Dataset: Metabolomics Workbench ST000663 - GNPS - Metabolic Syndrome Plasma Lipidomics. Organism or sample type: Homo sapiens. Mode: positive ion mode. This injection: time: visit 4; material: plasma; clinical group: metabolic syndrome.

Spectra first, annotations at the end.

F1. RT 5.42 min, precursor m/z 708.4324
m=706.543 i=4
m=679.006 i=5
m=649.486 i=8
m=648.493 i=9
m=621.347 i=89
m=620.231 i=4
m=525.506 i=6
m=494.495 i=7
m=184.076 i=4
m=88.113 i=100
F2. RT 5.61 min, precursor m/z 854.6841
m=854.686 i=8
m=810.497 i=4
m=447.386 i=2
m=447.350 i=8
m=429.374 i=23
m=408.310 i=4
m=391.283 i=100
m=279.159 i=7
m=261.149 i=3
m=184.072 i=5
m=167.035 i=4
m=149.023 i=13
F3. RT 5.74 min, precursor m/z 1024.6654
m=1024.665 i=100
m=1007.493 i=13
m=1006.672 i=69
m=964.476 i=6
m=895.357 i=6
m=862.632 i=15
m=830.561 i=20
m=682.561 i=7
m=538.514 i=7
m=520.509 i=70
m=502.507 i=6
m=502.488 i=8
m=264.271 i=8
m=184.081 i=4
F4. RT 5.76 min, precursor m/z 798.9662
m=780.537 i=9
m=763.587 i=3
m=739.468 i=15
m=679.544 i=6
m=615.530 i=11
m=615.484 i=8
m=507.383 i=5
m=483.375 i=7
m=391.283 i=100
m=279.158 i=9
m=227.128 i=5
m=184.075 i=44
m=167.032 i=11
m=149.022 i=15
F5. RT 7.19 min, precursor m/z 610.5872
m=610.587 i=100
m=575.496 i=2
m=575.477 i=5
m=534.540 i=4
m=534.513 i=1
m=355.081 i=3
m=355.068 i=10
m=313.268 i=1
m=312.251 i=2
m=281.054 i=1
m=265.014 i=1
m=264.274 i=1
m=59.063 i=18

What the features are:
F1 (708.4324): Unknown.
F2 (854.6841): Unknown.
F3 (1024.6654): No annotation.
F4 (798.9662): Unassigned.
F5 (610.5872): No confident match or formula.
